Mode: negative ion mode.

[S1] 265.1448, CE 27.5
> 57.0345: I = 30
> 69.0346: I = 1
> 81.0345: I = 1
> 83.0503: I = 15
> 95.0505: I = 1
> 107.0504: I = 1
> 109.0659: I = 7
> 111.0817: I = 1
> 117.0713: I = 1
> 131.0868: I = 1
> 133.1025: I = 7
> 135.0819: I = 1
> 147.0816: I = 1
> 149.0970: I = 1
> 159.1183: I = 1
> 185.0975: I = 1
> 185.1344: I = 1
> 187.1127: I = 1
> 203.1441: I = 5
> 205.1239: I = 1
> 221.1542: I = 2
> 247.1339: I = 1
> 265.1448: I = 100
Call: The ion is C15H21O4-. Likely class: Prenol lipids. Confidence 1.00.
Annotated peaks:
- m/z 57.0345 C3H5O-
- m/z 83.0503 C5H7O-
- m/z 107.0504 C7H7O-
- m/z 109.0659 C7H9O-
- m/z 133.1025 C10H13-
- m/z 135.0819 C9H11O-
- m/z 147.0816 C10H11O-
- m/z 185.1344 C14H17- loss of CH4O4
- m/z 187.1127 C13H15O- loss of C2H6O3
- m/z 203.1441 C14H19O- loss of CH2O3
- m/z 247.1339 C15H19O3- loss of H2O
- m/z 265.1448 C15H21O4- precursor

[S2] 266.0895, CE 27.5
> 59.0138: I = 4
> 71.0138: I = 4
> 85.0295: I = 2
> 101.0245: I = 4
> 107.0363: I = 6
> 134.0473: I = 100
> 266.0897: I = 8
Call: Likely formula C10H13N5O4 ([M-H]-, ion C10H12N5O4-). Confidence 0.96.
Annotated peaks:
- m/z 71.0138 C3H3O2-
- m/z 107.0363 C4H3N4-
- m/z 134.0473 C5H4N5-
- m/z 266.0897 C10H12N5O4- precursor
Possible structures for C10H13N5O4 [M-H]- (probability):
- Adenosine, Nc1ncnc2c1ncn2C1OC(CO)C(O)C1O: 0.20
- Nc1ncnc2c1ncn2C(CO)OC(C=O)CO: 0.06
- other: 0.74

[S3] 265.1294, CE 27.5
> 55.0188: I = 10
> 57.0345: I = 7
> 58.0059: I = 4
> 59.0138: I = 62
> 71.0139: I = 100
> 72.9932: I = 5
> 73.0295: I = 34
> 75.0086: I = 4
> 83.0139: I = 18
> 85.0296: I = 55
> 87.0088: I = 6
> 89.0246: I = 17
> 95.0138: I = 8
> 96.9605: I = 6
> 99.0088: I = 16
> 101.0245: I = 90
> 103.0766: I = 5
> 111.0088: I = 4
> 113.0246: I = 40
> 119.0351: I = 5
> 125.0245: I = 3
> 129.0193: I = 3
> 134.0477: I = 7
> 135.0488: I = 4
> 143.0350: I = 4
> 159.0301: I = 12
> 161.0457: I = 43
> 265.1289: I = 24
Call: The ion is C11H21O7-. Likely class: Fatty Acyls. Confidence 1.00.
Annotated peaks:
- m/z 55.0188 C3H3O-
- m/z 57.0345 C3H5O-
- m/z 59.0138 C2H3O2-
- m/z 71.0139 C3H3O2-
- m/z 72.9932 C2HO3-
- m/z 73.0295 C3H5O2-
- m/z 83.0139 C4H3O2-
- m/z 85.0296 C4H5O2-
- m/z 87.0088 C3H3O3-
- m/z 89.0246 C3H5O3-
- m/z 95.0138 C5H3O2-
- m/z 99.0088 C4H3O3-
- m/z 101.0245 C4H5O3-
- m/z 103.0766 C5H11O2-
- m/z 113.0246 C5H5O3-
- m/z 119.0351 C4H7O4-
- m/z 143.0350 C6H7O4-
- m/z 161.0457 C6H9O5-
- m/z 265.1289 C11H21O7- precursor

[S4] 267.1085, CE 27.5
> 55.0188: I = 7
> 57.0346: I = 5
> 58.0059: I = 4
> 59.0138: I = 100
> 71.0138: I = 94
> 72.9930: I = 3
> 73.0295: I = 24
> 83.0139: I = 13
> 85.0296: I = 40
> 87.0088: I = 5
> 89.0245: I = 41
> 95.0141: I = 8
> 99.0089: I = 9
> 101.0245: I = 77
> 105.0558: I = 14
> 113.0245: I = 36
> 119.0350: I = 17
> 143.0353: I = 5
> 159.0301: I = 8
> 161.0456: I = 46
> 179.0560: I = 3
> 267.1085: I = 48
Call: The ion is C10H19O8-. Confidence 1.00.
Annotated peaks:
- m/z 55.0188 C3H3O-
- m/z 57.0346 C3H5O-
- m/z 59.0138 C2H3O2-
- m/z 71.0138 C3H3O2-
- m/z 73.0295 C3H5O2-
- m/z 83.0139 C4H3O2-
- m/z 85.0296 C4H5O2-
- m/z 87.0088 C3H3O3-
- m/z 89.0245 C3H5O3-
- m/z 95.0141 C5H3O2-
- m/z 99.0089 C4H3O3-
- m/z 101.0245 C4H5O3-
- m/z 105.0558 C4H9O3-
- m/z 113.0245 C5H5O3-
- m/z 119.0350 C4H7O4-
- m/z 143.0353 C6H7O4-
- m/z 161.0456 C6H9O5-
- m/z 267.1085 C10H19O8- precursor

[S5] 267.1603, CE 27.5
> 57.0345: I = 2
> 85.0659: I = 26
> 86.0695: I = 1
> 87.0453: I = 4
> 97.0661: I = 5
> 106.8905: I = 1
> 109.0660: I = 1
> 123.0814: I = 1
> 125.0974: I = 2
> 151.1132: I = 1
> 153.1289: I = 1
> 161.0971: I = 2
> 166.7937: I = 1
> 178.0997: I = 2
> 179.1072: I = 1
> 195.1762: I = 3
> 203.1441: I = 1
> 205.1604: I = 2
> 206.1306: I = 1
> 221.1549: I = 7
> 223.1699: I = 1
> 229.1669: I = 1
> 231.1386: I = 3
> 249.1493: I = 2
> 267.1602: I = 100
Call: The ion is C15H23O4-. Confidence 1.00.
Annotated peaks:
- m/z 57.0345 C3H5O-
- m/z 85.0659 C5H9O-
- m/z 87.0453 C4H7O2-
- m/z 97.0661 C6H9O-
- m/z 123.0814 C8H11O-
- m/z 125.0974 C8H13O-
- m/z 151.1132 C10H15O-
- m/z 161.0971 C11H13O-
- m/z 195.1762 C13H23O- loss of C2O3
- m/z 205.1604 C14H21O- loss of CH2O3
- m/z 221.1549 C14H21O2- loss of CH2O2
- m/z 249.1493 C15H21O3- loss of H2O
- m/z 267.1602 C15H23O4- precursor

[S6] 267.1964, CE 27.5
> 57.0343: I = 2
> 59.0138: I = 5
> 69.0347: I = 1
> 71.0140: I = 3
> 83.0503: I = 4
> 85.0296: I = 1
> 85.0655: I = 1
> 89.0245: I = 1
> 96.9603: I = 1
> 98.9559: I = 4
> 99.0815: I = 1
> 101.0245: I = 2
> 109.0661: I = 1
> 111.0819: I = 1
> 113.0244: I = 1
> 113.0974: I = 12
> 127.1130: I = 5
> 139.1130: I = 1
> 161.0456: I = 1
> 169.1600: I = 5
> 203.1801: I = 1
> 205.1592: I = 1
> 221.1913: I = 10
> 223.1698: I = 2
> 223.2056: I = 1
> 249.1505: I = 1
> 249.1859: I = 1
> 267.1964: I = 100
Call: The ion is C16H27O3-. Confidence 1.00.
Annotated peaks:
- m/z 57.0343 C3H5O-
- m/z 59.0138 C2H3O2-
- m/z 69.0347 C4H5O-
- m/z 71.0140 C3H3O2-
- m/z 83.0503 C5H7O-
- m/z 85.0296 C4H5O2-
- m/z 85.0655 C5H9O-
- m/z 89.0245 C3H5O3-
- m/z 99.0815 C6H11O-
- m/z 101.0245 C4H5O3-
- m/z 109.0661 C7H9O-
- m/z 111.0819 C7H11O-
- m/z 113.0244 C5H5O3-
- m/z 113.0974 C7H13O-
- m/z 127.1130 C8H15O-
- m/z 139.1130 C9H15O-
- m/z 169.1600 C11H21O- loss of C5H6O2
- m/z 203.1801 C15H23- loss of CH2O2 + H2O
- m/z 221.1913 C15H25O- loss of CH2O2
- m/z 249.1859 C16H25O2- loss of H2O
- m/z 267.1964 C16H27O3- precursor

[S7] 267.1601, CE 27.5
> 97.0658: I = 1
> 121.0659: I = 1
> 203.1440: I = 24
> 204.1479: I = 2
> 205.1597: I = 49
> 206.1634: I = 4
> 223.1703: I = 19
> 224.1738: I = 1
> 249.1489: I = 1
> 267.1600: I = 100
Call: The ion is C15H23O4-. Confidence 1.00.
Annotated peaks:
- m/z 203.1440 C14H19O- loss of CH2O2 + H2O
- m/z 205.1597 C14H21O- loss of CH2O3
- m/z 223.1703 C14H23O2- loss of CO2
- m/z 267.1600 C15H23O4- precursor

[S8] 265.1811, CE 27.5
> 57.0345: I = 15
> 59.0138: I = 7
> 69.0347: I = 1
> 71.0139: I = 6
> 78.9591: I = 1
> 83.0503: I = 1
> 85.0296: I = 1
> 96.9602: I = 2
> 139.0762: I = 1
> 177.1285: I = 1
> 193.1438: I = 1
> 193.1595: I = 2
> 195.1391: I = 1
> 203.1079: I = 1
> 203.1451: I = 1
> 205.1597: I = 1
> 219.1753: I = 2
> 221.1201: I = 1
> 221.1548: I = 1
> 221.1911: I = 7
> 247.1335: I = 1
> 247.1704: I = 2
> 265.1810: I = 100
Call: The ion is C16H25O3-. Confidence 1.00.
Annotated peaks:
- m/z 57.0345 C3H5O-
- m/z 59.0138 C2H3O2-
- m/z 69.0347 C4H5O-
- m/z 71.0139 C3H3O2-
- m/z 83.0503 C5H7O-
- m/z 139.0762 C8H11O2-
- m/z 177.1285 C12H17O- loss of C4H8O2
- m/z 193.1595 C13H21O- loss of C3H4O2
- m/z 195.1391 C12H19O2- loss of C4H6O
- m/z 203.1079 C13H15O2- loss of C3H10O
- m/z 203.1451 C14H19O- loss of C2H6O2
- m/z 205.1597 C14H21O- loss of C2H4O2
- m/z 219.1753 C15H23O- loss of CH2O2
- m/z 221.1548 C14H21O2- loss of C2H4O
- m/z 221.1911 C15H25O- loss of CO2
- m/z 247.1704 C16H23O2- loss of H2O
- m/z 265.1810 C16H25O3- precursor

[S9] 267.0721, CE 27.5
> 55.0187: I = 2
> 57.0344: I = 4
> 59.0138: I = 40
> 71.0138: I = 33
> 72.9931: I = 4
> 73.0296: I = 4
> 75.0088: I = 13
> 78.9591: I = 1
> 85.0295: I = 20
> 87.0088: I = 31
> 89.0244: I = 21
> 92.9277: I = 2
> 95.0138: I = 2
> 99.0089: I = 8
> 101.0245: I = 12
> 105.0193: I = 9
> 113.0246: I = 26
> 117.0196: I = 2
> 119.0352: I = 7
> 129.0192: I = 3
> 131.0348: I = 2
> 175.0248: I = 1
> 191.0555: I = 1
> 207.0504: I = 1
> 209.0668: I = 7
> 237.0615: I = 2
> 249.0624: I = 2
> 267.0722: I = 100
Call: Likely formula C9H16O9 ([M-H]-, ion C9H15O9-). Confidence 0.97.
Annotated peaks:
- m/z 55.0187 C3H3O-
- m/z 57.0344 C3H5O-
- m/z 59.0138 C2H3O2-
- m/z 71.0138 C3H3O2-
- m/z 72.9931 C2HO3-
- m/z 73.0296 C3H5O2-
- m/z 75.0088 C2H3O3-
- m/z 85.0295 C4H5O2-
- m/z 87.0088 C3H3O3-
- m/z 89.0244 C3H5O3-
- m/z 95.0138 C5H3O2-
- m/z 99.0089 C4H3O3-
- m/z 101.0245 C4H5O3-
- m/z 105.0193 C3H5O4-
- m/z 113.0246 C5H5O3-
- m/z 117.0196 C4H5O4-
- m/z 119.0352 C4H7O4-
- m/z 129.0192 C5H5O4-
- m/z 131.0348 C5H7O4-
- m/z 209.0668 C7H13O7- loss of C2H2O2
- m/z 237.0615 C8H13O8- loss of CH2O
- m/z 249.0624 C9H13O8- loss of H2O
- m/z 267.0722 C9H15O9- precursor
Possible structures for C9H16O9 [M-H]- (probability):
- O=C(O)C1OC(OCC(O)CO)C(O)C(O)C1O (in silico): 0.06
- O=C(O)C1OC(C(O)C(O)CO)C(O)C(O)C1O: 0.05
- O=C(O)C1OC(OC(CO)CO)C(O)C(O)C1O (in silico): 0.04
- other: 0.85

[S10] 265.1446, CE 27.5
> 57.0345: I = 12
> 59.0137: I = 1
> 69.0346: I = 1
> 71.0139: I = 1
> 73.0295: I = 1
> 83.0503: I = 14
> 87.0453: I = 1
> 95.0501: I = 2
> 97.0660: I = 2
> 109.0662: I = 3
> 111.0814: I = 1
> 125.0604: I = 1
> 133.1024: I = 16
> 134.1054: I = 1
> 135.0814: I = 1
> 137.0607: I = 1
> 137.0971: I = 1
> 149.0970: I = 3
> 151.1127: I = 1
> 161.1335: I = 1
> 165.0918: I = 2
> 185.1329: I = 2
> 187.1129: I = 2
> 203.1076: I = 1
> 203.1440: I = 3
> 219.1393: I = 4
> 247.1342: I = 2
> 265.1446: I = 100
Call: The ion is C15H21O4-. Likely class: Prenol lipids. Confidence 1.00.
Annotated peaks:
- m/z 57.0345 C3H5O-
- m/z 59.0137 C2H3O2-
- m/z 69.0346 C4H5O-
- m/z 71.0139 C3H3O2-
- m/z 73.0295 C3H5O2-
- m/z 83.0503 C5H7O-
- m/z 87.0453 C4H7O2-
- m/z 95.0501 C6H7O-
- m/z 97.0660 C6H9O-
- m/z 109.0662 C7H9O-
- m/z 111.0814 C7H11O-
- m/z 125.0604 C7H9O2-
- m/z 133.1024 C10H13-
- m/z 135.0814 C9H11O-
- m/z 137.0607 C8H9O2-
- m/z 137.0971 C9H13O-
- m/z 149.0970 C10H13O-
- m/z 151.1127 C10H15O-
- m/z 161.1335 C12H17-
- m/z 165.0918 C10H13O2-
- m/z 187.1129 C13H15O- loss of C2H6O3
- m/z 203.1076 C13H15O2- loss of C2H6O2
- m/z 203.1440 C14H19O- loss of CH2O3
- m/z 219.1393 C14H19O2- loss of CH2O2
- m/z 247.1342 C15H19O3- loss of H2O
- m/z 265.1446 C15H21O4- precursor

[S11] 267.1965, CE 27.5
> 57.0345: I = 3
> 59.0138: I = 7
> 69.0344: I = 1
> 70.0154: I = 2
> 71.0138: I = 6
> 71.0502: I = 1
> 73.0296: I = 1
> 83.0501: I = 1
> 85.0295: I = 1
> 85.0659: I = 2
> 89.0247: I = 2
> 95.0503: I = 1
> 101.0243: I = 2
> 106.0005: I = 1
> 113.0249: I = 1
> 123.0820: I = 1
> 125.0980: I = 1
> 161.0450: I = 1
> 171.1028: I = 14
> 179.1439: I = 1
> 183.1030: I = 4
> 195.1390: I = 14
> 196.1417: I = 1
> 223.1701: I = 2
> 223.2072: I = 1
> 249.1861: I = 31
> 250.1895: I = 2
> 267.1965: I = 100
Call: The ion is C16H27O3-. Confidence 1.00.
Annotated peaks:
- m/z 57.0345 C3H5O-
- m/z 59.0138 C2H3O2-
- m/z 71.0138 C3H3O2-
- m/z 85.0295 C4H5O2-
- m/z 85.0659 C5H9O-
- m/z 89.0247 C3H5O3-
- m/z 101.0243 C4H5O3-
- m/z 171.1028 C9H15O3- loss of C7H12
- m/z 183.1030 C10H15O3- loss of C6H12
- m/z 195.1390 C12H19O2- loss of C4H8O
- m/z 223.1701 C14H23O2- loss of C2H4O
- m/z 223.2072 C15H27O- loss of CO2
- m/z 249.1861 C16H25O2- loss of H2O
- m/z 267.1965 C16H27O3- precursor

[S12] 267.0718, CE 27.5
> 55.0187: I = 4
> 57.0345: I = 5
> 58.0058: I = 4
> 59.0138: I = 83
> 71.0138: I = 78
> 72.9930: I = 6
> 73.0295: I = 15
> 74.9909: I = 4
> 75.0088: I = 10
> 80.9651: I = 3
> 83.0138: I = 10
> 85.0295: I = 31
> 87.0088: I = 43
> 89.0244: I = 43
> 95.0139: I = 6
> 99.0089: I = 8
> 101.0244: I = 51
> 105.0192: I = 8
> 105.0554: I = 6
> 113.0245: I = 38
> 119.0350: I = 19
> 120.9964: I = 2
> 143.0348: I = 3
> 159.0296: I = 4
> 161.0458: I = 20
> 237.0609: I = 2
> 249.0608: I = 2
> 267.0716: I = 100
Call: Likely formula C9H16O9 ([M-H]-, ion C9H15O9-). Confidence 0.95.
Annotated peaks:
- m/z 55.0187 C3H3O-
- m/z 57.0345 C3H5O-
- m/z 59.0138 C2H3O2-
- m/z 71.0138 C3H3O2-
- m/z 72.9930 C2HO3-
- m/z 73.0295 C3H5O2-
- m/z 75.0088 C2H3O3-
- m/z 83.0138 C4H3O2-
- m/z 85.0295 C4H5O2-
- m/z 87.0088 C3H3O3-
- m/z 89.0244 C3H5O3-
- m/z 95.0139 C5H3O2-
- m/z 99.0089 C4H3O3-
- m/z 101.0244 C4H5O3-
- m/z 105.0192 C3H5O4-
- m/z 105.0554 C4H9O3-
- m/z 113.0245 C5H5O3-
- m/z 119.0350 C4H7O4-
- m/z 159.0296 C6H7O5-
- m/z 161.0458 C6H9O5-
- m/z 267.0716 C9H15O9- precursor
Possible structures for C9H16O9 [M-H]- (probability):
- 2-(beta-mannosyl)-glyceric acid, O=C(O)C(CO)OC1OC(CO)C(O)C(O)C1O: 0.44
- other: 0.56

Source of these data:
Source given for the study: Laurus nobilis
Mass spectrometer: Q Exactive
Data set: Reference metabolome of Laurus nobilis, several tissues, redundant spectra removed
